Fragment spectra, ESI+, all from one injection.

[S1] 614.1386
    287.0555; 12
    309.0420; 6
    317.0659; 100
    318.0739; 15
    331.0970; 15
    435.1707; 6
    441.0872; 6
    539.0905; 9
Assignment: No annotation. It comes off at 239 s.

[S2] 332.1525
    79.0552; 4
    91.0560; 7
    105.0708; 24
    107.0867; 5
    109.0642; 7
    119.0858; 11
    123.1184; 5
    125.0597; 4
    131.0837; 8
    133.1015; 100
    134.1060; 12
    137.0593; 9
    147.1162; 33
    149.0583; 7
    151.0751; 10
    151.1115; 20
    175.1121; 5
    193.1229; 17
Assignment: The ion is C15H26NO5S+. It comes off at 212 s.
Fragment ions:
193.1229: C12H17O2+
175.1121: C12H15O+
151.1115: C10H15O+
151.0751: C9H11O2+
147.1162: C11H15+
137.0593: C8H9O2+
133.1015: C10H13+
125.0597: C7H9O2+
119.0858: C9H11+
109.0642: C7H9O+
105.0708: C8H9+
79.0552: C6H7+

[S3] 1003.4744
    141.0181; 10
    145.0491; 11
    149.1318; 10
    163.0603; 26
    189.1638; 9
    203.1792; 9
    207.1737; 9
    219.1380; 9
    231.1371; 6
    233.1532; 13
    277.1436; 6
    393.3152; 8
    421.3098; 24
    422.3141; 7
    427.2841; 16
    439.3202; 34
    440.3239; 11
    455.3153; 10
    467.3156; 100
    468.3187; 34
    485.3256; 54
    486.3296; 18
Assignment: Ion C48H75O22+, likely [M+H]+ of C48H74O22; structure open. It comes off at 281 s.
Fragment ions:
485.3256: C30H45O5+
467.3156: C30H43O4+
455.3153: C29H43O4+
439.3202: C29H43O3+
427.2841: C27H39O4+
421.3098: C29H41O2+
393.3152: C28H41O+
277.1436: C16H21O4+
233.1532: C15H21O2+
219.1380: C14H19O2+
207.1737: C14H23O+
203.1792: C15H23+
189.1638: C14H21+
163.0603: C6H11O5+
149.1318: C11H17+
145.0491: C6H9O4+
141.0181: C6H5O4+

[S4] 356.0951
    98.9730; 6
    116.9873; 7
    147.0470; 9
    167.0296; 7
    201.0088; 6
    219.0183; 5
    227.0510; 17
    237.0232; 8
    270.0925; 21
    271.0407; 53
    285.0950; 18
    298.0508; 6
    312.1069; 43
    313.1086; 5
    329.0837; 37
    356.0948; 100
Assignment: Unknown. It comes off at 62 s.

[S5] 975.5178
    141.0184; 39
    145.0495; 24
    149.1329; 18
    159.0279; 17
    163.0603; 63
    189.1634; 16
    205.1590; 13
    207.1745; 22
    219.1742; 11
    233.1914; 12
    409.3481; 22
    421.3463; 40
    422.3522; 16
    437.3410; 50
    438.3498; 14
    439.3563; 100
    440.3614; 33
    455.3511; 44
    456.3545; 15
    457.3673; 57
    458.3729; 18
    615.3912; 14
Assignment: Ion C48H79O20+, likely [M+H]+ of C48H78O20; structure open. It comes off at 294 s.
Fragment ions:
615.3912: C36H55O8+
457.3673: C30H49O3+
455.3511: C30H47O3+
439.3563: C30H47O2+
438.3498: C30H46O2+•
437.3410: C30H45O2+
421.3463: C30H45O+
409.3481: C29H45O+
219.1742: C15H23O+
207.1745: C14H23O+
205.1590: C14H21O+
189.1634: C14H21+
163.0603: C6H11O5+
149.1329: C11H17+
145.0495: C6H9O4+
141.0184: C6H5O4+

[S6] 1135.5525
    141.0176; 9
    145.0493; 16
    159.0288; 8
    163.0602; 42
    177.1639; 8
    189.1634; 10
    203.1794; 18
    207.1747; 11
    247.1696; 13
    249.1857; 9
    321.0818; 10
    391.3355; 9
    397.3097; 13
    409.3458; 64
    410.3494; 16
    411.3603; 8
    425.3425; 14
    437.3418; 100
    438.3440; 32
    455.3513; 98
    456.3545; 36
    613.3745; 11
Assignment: Ion C54H87O25+, likely [M+H]+ of C54H86O25; structure open. It comes off at 299 s.
Fragment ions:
455.3513: C30H47O3+
437.3418: C30H45O2+
425.3425: C29H45O2+
409.3458: C29H45O+
397.3097: C27H41O2+
391.3355: C29H43+
321.0818: C12H17O10+
249.1857: C16H25O2+
247.1696: C16H23O2+
207.1747: C14H23O+
203.1794: C15H23+
189.1634: C14H21+
177.1639: C13H21+
163.0602: C6H11O5+
159.0288: C6H7O5+
145.0493: C6H9O4+
141.0176: C6H5O4+

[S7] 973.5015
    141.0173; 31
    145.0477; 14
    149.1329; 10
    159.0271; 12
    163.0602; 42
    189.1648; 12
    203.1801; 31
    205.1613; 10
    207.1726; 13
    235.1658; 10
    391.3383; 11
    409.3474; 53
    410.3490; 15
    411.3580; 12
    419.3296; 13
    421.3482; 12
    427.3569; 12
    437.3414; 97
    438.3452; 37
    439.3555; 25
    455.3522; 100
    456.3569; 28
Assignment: Ion C48H77O20+, likely [M+H]+ of C48H76O20; structure open. It comes off at 309 s.
Fragment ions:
455.3522: C30H47O3+
437.3414: C30H45O2+
427.3569: C29H47O2+
421.3482: C30H45O+
409.3474: C29H45O+
203.1801: C15H23+
189.1648: C14H21+
163.0602: C6H11O5+
149.1329: C11H17+

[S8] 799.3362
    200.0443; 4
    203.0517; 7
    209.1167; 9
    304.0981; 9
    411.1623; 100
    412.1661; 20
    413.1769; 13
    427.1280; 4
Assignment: No annotation. It comes off at 204 s.

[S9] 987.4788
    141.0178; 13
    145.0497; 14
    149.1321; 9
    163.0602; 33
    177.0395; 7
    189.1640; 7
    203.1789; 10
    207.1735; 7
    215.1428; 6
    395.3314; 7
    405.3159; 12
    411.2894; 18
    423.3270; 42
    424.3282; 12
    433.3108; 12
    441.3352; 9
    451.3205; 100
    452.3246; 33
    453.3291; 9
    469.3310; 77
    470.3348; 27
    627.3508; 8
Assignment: Ion C48H75O21+, likely [M+H]+ of C48H74O21; structure open. It comes off at 299 s.
Fragment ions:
469.3310: C30H45O4+
451.3205: C30H43O3+
441.3352: C29H45O3+
433.3108: C30H41O2+
423.3270: C29H43O2+
411.2894: C27H39O3+
405.3159: C29H41O+
395.3314: C28H43O+
215.1428: C15H19O+
203.1789: C15H23+
189.1640: C14H21+
177.0395: C6H9O6+
163.0602: C6H11O5+
149.1321: C11H17+
145.0497: C6H9O4+
141.0178: C6H5O4+
Candidates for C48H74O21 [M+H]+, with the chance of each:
CC1(C(=O)O)CC(=O)C2(C)CCC3(C)C(=CCC4C5(C)CCC(OC6OC(C(=O)O)C(O)C(O)C6OC6OC(CO)C(O)C(O)C6OC6OC(CO)C(O)C(O)C6O)C(C)(CO)C5CCC43C)C2C1 13%
something else 87%

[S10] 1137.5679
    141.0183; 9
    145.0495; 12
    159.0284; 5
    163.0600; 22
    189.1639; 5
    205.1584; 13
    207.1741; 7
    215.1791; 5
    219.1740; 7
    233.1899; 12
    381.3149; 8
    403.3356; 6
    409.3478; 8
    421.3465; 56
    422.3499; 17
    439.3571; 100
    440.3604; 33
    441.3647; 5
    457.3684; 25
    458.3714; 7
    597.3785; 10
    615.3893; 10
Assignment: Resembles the [M+H]+ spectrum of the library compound (CC1(C)CC2C3=CCC4C5(C)CCC(OC6OC(C(=O)O)C(O)C(O)C6OC6OC(CO)C(O)C(O)C6O)C(C)(CO)C5CCC4(C)C3(C)CCC2(C)C(OC2OCC(O)C(OC3OC(CO)C(O)C(O)C3O)C2O)C1O, m/z 1107.5582); the precursor differs by +CH2O. That gives C54H88O25 ([M+H]+). The formula is firmer than the structure. It comes off at 258 s.
Fragment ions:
457.3684: C30H49O3+
439.3571: C30H47O2+
421.3465: C30H45O+
403.3356: C30H43+
381.3149: C27H41O+
233.1899: C16H25O+
219.1740: C15H23O+
215.1791: C16H23+
207.1741: C14H23O+
205.1584: C14H21O+
189.1639: C14H21+
163.0600: C6H11O5+
159.0284: C6H7O5+
145.0495: C6H9O4+
141.0183: C6H5O4+

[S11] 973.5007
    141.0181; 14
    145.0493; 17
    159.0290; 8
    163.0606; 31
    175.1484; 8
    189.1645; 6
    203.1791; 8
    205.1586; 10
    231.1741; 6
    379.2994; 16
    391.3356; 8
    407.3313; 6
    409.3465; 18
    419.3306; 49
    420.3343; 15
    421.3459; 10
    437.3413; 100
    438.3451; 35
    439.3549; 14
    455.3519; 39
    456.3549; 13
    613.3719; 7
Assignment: Ion C48H77O20+, likely [M+H]+ of C48H76O20; structure open. It comes off at 312 s.
Fragment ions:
613.3719: C36H53O8+
455.3519: C30H47O3+
437.3413: C30H45O2+
421.3459: C30H45O+
419.3306: C30H43O+
409.3465: C29H45O+
407.3313: C29H43O+
391.3356: C29H43+
379.2994: C27H39O+
231.1741: C16H23O+
205.1586: C14H21O+
203.1791: C15H23+
189.1645: C14H21+
175.1484: C13H19+
163.0606: C6H11O5+
159.0290: C6H7O5+
145.0493: C6H9O4+
141.0181: C6H5O4+

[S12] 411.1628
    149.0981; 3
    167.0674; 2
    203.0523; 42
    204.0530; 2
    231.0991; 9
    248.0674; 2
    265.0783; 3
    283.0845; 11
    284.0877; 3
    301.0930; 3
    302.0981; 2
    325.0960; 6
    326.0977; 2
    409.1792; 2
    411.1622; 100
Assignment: Ion C18H28NaO9+, likely [M+Na]+ of C18H28O9; structure open. It comes off at 183 s.
Fragment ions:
411.1622: C18H28NaO9+ (precursor)
301.0930: C13H17O8+
231.0991: C12H16NaO3+
203.0523: C6H12NaO6+
167.0674: C7H12NaO3+
Candidates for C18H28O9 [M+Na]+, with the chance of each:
beta-Glucopyranosyl-11-hydroxyjasmonic acid, CC(C=CCC1C(=O)CCC1CC(=O)O)OC1OC(CO)C(O)C(O)C1O 10%
CC=CC(CC1C(=O)CCC1CC(=O)O)OC1OC(CO)C(O)C(O)C1O 8%
something else 82%

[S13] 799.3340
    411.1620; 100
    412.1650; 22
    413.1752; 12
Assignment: Not annotated. It comes off at 183 s.

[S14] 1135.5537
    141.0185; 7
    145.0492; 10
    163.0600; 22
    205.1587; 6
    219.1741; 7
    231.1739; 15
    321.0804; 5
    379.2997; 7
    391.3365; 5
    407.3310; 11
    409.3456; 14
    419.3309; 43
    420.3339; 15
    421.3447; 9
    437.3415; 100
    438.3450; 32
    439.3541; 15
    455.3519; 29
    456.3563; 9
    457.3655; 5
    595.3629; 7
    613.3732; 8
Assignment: Ion C54H87O25+, likely [M+H]+ of C54H86O25; structure open. It comes off at 263 s.
Fragment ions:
455.3519: C30H47O3+
437.3415: C30H45O2+
419.3309: C30H43O+
409.3456: C29H45O+
407.3310: C29H43O+
391.3365: C29H43+
379.2997: C27H39O+
231.1739: C16H23O+
219.1741: C15H23O+
205.1587: C14H21O+
163.0600: C6H11O5+
145.0492: C6H9O4+
141.0185: C6H5O4+

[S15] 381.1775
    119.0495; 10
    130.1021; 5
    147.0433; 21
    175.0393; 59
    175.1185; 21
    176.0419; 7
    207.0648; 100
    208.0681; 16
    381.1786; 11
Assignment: Ion C17H25N4O6+, likely [M+H]+ of C17H24N4O6; structure open. It comes off at 177 s.
Fragment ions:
381.1786: C17H25N4O6+ (precursor)
207.0648: C11H11O4+
175.1185: C6H15N4O2+
175.0393: C10H7O3+
119.0495: C8H7O+
Candidates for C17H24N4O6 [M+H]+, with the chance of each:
COc1cc(C=CC(=O)NC(CCCNC(=N)N)C(=O)O)cc(OC)c1O (in silico) 13%
something else 87%

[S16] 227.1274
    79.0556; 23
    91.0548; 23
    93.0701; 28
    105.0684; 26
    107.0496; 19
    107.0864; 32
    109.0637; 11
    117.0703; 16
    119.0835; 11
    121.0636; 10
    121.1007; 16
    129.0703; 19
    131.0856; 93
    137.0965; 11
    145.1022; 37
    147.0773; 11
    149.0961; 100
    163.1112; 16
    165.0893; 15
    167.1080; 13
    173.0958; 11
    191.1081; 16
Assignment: [M+H]+, C12H18O4, C1(CC=CCCO)C(=O)CCC1CC(=O)O, 12-hydroxyjasmonic acid [level 2]. It comes off at 190 s.
Fragment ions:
173.0958: C12H13O+
163.1112: C11H15O+
149.0961: C10H13O+
145.1022: C11H13+
137.0965: C9H13O+
131.0856: C10H11+
129.0703: C10H9+
121.1007: C9H13+
117.0703: C9H9+
107.0864: C8H11+
107.0496: C7H7O+
93.0701: C7H9+
91.0548: C7H7+

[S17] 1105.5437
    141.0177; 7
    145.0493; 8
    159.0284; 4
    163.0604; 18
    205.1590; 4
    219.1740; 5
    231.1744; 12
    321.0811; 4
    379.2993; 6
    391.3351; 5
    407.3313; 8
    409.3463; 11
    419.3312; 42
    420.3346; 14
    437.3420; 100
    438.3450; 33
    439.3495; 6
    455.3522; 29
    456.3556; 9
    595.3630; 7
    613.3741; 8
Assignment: Ion C53H85O24+, likely [M+H]+ of C53H84O24; structure open. Likely class: Prenol lipids. It comes off at 274 s.
Fragment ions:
613.3741: C36H53O8+
455.3522: C30H47O3+
437.3420: C30H45O2+
419.3312: C30H43O+
409.3463: C29H45O+
407.3313: C29H43O+
391.3351: C29H43+
379.2993: C27H39O+
321.0811: C12H17O10+
231.1744: C16H23O+
219.1740: C15H23O+
205.1590: C14H21O+
163.0604: C6H11O5+
159.0284: C6H7O5+
145.0493: C6H9O4+
141.0177: C6H5O4+

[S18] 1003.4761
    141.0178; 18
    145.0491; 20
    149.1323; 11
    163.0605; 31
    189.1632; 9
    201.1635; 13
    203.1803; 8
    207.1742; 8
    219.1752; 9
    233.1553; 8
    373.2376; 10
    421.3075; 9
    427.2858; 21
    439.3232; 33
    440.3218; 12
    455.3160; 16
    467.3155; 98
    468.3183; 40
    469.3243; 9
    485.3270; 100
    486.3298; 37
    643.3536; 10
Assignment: Ion C48H75O22+, likely [M+H]+ of C48H74O22; structure open. It comes off at 273 s.
Fragment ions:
643.3536: C29H55O15+
485.3270: C30H45O5+
467.3155: C30H43O4+
455.3160: C29H43O4+
427.2858: C27H39O4+
373.2376: C23H33O4+
219.1752: C15H23O+
207.1742: C14H23O+
203.1803: C15H23+
201.1635: C15H21+
189.1632: C14H21+
163.0605: C6H11O5+
149.1323: C11H17+
145.0491: C6H9O4+
141.0178: C6H5O4+

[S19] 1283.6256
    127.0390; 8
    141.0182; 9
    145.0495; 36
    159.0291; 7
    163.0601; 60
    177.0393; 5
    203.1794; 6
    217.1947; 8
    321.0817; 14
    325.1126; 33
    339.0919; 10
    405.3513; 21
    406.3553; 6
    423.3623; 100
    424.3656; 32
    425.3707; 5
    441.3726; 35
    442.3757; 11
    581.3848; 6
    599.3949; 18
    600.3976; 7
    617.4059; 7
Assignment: The ion is C60H99O29+. It comes off at 263 s.
Fragment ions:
441.3726: C30H49O2+
423.3623: C30H47O+
405.3513: C30H45+
339.0919: C12H19O11+
325.1126: C12H21O10+
321.0817: C12H17O10+
217.1947: C16H25+
203.1794: C15H23+
177.0393: C6H9O6+
163.0601: C6H11O5+
159.0291: C6H7O5+
145.0495: C6H9O4+
141.0182: C6H5O4+
127.0390: C6H7O3+

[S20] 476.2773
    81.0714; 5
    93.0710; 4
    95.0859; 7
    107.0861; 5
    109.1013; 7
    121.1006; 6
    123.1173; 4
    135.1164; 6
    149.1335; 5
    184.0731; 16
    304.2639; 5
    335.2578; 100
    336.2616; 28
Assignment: The ion is C23H43NO7P+. Likely class: Glycerophospholipids. It comes off at 384 s.
Fragment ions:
335.2578: C21H35O3+
304.2639: C20H34NO+
184.0731: C5H15NO4P+
149.1335: C11H17+
135.1164: C10H15+
123.1173: C9H15+
121.1006: C9H13+
109.1013: C8H13+
107.0861: C8H11+
95.0859: C7H11+
93.0710: C7H9+

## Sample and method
Source given for the study: food metagenome
Instrument: maXis
Food type: Lima_beans_dry_cooked_NS_as_to_fat_added_in_cooking
Method: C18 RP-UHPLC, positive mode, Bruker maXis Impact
Extract: ethanol
Setting: food
Material: baby lima beans
Project: GFOP - Food subset - Ion Identity Networking
Accession: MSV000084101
